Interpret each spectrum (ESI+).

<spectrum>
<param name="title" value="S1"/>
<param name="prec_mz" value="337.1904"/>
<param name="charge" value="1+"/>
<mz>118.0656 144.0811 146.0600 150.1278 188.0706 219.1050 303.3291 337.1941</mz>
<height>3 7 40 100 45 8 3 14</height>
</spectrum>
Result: The ion is C21H25N2O2+. Confidence 0.99. Observed at 172 s.
Annotated peaks: m/z 337.1941 C21H25N2O2+ precursor | m/z 188.0706 C11H10NO2+ (loss of C10H15N) | m/z 150.1278 C10H16N+ (loss of C11H9NO2) | m/z 146.0600 C9H8NO+ (loss of C12H17NO) | m/z 144.0811 C10H10N+ (loss of C11H15NO2)

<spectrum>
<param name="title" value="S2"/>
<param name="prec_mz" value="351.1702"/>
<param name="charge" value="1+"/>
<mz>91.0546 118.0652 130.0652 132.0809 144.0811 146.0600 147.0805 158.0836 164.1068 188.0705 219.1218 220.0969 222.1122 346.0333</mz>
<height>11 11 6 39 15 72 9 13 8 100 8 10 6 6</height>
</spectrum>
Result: Ion C21H23N2O3+, likely [M+H]+ of C21H22N2O3; structure open. Confidence 0.95. Observed at 163 s.
Annotated peaks: m/z 222.1122 C12H16NO3+ (loss of C9H7N) | m/z 220.0969 C12H14NO3+ (loss of C9H9N) | m/z 188.0705 C11H10NO2+ (loss of C10H13NO) | m/z 164.1068 C10H14NO+ (loss of C11H9NO2) | m/z 158.0836 C10H10N2+• | m/z 147.0805 C10H11O+ | m/z 146.0600 C9H8NO+ | m/z 144.0811 C10H10N+ | m/z 132.0809 C9H10N+ | m/z 130.0652 C9H8N+ | m/z 118.0652 C8H8N+ | m/z 91.0546 C7H7+

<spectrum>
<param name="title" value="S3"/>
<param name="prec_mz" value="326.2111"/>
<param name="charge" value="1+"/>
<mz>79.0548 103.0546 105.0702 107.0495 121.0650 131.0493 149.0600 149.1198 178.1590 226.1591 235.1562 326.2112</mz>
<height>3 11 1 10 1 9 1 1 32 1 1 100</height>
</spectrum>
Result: The ion is C21H28NO2+. Likely class: Phenylpropanoic acids. Confidence 0.99. Observed at 190 s.
Annotated peaks: m/z 326.2112 C21H28NO2+ precursor | m/z 178.1590 C12H20N+ (loss of C9H8O2) | m/z 131.0493 C9H7O+ (loss of C12H21NO) | m/z 107.0495 C7H7O+ | m/z 103.0546 C8H7+ | m/z 79.0548 C6H7+

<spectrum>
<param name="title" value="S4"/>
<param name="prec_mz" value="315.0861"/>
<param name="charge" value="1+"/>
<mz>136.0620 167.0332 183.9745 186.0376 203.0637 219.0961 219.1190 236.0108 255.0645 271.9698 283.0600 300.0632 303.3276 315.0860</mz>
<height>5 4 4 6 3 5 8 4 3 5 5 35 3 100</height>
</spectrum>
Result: Ion C17H15O6+, likely [M+H]+ of C17H14O6; structure open. Confidence 0.90. Observed at 171 s.
Candidates for C17H14O6 [M+H]+, with the chance of each: Ermanin, COc1ccc(-c2oc3cc(O)cc(O)c3c(=O)c2OC)cc1: 8% | 7,3'-Di-O-methylorobol, COc1cc(O)c2c(=O)c(-c3ccc(O)c(OC)c3)coc2c1: 8% | 4',7-Dihydroxy-2',5-dimethoxyisoflavone, COc1cc(O)ccc1-c1coc2cc(O)cc(OC)c2c1=O: 6% | COc1c(O)cc2occ(-c3ccc(O)c(C)c3)c(=O)c2c1O: 6% | other: 72%
Annotated peaks: m/z 315.0860 C17H15O6+ precursor | m/z 300.0632 C16H12O6+• | m/z 283.0600 C16H11O5+ (loss of CH4O)

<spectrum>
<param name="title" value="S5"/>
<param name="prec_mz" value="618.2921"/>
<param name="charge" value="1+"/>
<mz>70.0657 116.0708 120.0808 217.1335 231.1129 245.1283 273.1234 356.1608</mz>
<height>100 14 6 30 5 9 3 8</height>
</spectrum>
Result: Ion C33H40N5O7+, likely [M+H]+ of C33H39N5O7; structure open. Confidence 0.95. Observed at 180 s.
Candidates for C33H39N5O7 [M+H]+, with the chance of each: O=C1CCC(C(=O)NC(Cc2ccccc2)C(=O)N2CCCC2C(=O)NC(Cc2ccccc2)C(=O)N2CCCC2C(=O)O)N1 (in silico): 12% | CC(O)C(=O)NC(Cc1c[nH]c2ccccc12)C(=O)N1CCCC1C(=O)NC(Cc1ccccc1)C(=O)N1CCCC1C(=O)O (in silico): 8% | other: 80%
Annotated peaks: m/z 356.1608 C19H22N3O4+ | m/z 245.1283 C14H17N2O2+ | m/z 231.1129 C13H15N2O2+ | m/z 217.1335 C13H17N2O+ | m/z 120.0808 C8H10N+ | m/z 116.0708 C5H10NO2+ | m/z 70.0657 C4H8N+

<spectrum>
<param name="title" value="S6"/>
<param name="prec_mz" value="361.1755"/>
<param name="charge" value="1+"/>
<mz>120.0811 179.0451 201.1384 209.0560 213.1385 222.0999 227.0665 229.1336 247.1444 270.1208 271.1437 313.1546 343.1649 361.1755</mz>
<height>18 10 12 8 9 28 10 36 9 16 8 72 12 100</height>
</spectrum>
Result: Tentative composition C19H25N2O5+. Confidence 0.75. Observed at 164 s.
Annotated peaks: m/z 361.1755 C19H25N2O5+ precursor | m/z 313.1546 C18H21N2O3+ (loss of CH4O2) | m/z 270.1208 C12H18N2O5+• | m/z 247.1444 C14H19N2O2+ (loss of C5H6O3) | m/z 229.1336 C14H17N2O+ (loss of C5H8O4) | m/z 227.0665 C9H11N2O5+ (loss of C10H14) | m/z 222.0999 C11H14N2O3+• | m/z 213.1385 C14H17N2+ (loss of C5H8O5) | m/z 209.0560 C9H9N2O4+ (loss of C10H16O) | m/z 201.1384 C13H17N2+ (loss of C6H8O5) | m/z 179.0451 C8H7N2O3+ (loss of C11H18O2) | m/z 120.0811 C8H10N+

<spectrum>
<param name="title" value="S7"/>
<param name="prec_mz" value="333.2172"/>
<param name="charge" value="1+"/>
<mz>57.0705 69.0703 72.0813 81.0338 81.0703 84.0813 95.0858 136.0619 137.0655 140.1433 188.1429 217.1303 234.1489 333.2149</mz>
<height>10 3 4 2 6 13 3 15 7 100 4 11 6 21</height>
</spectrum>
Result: Ion C19H29N2O3+, likely [M+H]+ of C19H28N2O3; structure open. Likely class: Carboxylic acids and derivatives. Confidence 0.95. Observed at 181 s.
Annotated peaks: m/z 333.2149 C19H29N2O3+ precursor | m/z 234.1489 C14H20NO2+ (loss of C5H9NO) | m/z 140.1433 C9H18N+ (loss of C10H11NO3) | m/z 84.0813 C5H10N+ | m/z 81.0703 C6H9+ | m/z 57.0705 C4H9+

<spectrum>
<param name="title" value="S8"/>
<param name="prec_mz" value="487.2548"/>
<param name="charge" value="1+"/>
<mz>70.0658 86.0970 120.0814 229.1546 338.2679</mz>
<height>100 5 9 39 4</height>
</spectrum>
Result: Ion C25H35N4O6+, likely [M+H]+ of C25H34N4O6; structure open. Confidence 0.94. Observed at 161 s.
Candidates for C25H34N4O6 [M+H]+, with the chance of each: CCC(C)C(NC(=O)C1CCCN1C(=O)C(Cc1ccccc1)NC(=O)C1CCC(=O)N1)C(=O)O (in silico): 7% | CC(C)CC(NC(=O)C1CCCN1C(=O)C(Cc1ccccc1)NC(=O)C1CCC(=O)N1)C(=O)O (in silico): 6% | other: 87%
Annotated peaks: m/z 229.1546 C11H21N2O3+ | m/z 120.0814 C8H10N+ | m/z 86.0970 C5H12N+ | m/z 70.0658 C4H8N+

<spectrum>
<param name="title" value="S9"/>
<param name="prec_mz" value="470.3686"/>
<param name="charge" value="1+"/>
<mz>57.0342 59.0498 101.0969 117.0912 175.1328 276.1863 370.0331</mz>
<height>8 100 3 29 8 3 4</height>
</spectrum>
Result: Ion C23H52NO8+, likely [M+NH4]+ of C23H48O8; structure open. Likely class: Organooxygen compounds. Confidence 0.96. Observed at 184 s.
Candidates for C23H48O8 [M+NH4]+, with the chance of each: CCOCC(C)OCC(C)OCC(C)OCC(C)OCC(C)OCC(C)OCC(C)O: 19% | CCOC(C)COC(C)COC(C)COC(C)COC(C)COC(C)COC(C)CO: 18% | other: 63%
Annotated peaks: m/z 175.1328 C9H19O3+ | m/z 117.0912 C6H13O2+ | m/z 59.0498 C3H7O+ | m/z 57.0342 C3H5O+

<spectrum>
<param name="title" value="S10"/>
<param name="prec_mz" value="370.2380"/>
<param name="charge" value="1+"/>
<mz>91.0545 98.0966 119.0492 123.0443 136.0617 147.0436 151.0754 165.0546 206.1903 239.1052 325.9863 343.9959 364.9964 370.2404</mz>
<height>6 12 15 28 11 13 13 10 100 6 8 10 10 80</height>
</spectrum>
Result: The ion is C23H32NO3+. Confidence 0.99. Observed at 176 s.
Annotated peaks: m/z 370.2404 C23H32NO3+ precursor | m/z 206.1903 C14H24N+ (loss of C9H8O3) | m/z 165.0546 C9H9O3+ | m/z 151.0754 C9H11O2+ | m/z 147.0436 C9H7O2+ | m/z 123.0443 C7H7O2+ | m/z 119.0492 C8H7O+ | m/z 98.0966 C6H12N+ | m/z 91.0545 C7H7+

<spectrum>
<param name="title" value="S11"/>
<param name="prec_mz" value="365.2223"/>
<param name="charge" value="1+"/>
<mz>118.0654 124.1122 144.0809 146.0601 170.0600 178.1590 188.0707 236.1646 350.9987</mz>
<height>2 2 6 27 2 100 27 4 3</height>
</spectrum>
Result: The ion is C23H29N2O2+. Confidence 0.97. Observed at 197 s.
Annotated peaks: m/z 188.0707 C11H10NO2+ (loss of C12H19N) | m/z 178.1590 C12H20N+ (loss of C11H9NO2) | m/z 146.0601 C9H8NO+ | m/z 144.0809 C10H10N+

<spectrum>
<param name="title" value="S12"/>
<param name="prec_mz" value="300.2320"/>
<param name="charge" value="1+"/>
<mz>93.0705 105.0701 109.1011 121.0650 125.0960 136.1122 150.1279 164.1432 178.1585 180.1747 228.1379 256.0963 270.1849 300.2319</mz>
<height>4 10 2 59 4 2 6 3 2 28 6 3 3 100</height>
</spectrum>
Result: The ion is C20H30NO+. Confidence 0.99. Observed at 183 s.
Annotated peaks: m/z 300.2319 C20H30NO+ precursor | m/z 180.1747 C12H22N+ (loss of C8H8O) | m/z 164.1432 C11H18N+ (loss of C9H12O) | m/z 150.1279 C10H16N+ (loss of C10H14O) | m/z 136.1122 C9H14N+ (loss of C11H16O) | m/z 125.0960 C8H13O+ (loss of C12H17N) | m/z 121.0650 C8H9O+ (loss of C12H21N) | m/z 105.0701 C8H9+ (loss of C12H21NO) | m/z 93.0705 C7H9+

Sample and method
Species: Staphylococcus
Acquired on: Q Exactive HF
Preparation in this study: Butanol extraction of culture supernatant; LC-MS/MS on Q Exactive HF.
Study design: Butanol-extracted peptides from bacterial culture supernatants of Staphylococcus were analysed by non-targeted LC-MS/MS. The design includes heterologous expression of an antimicrobial peptide gene cluster and knockouts of individual cluster genes, plus cultures in different media.
Study: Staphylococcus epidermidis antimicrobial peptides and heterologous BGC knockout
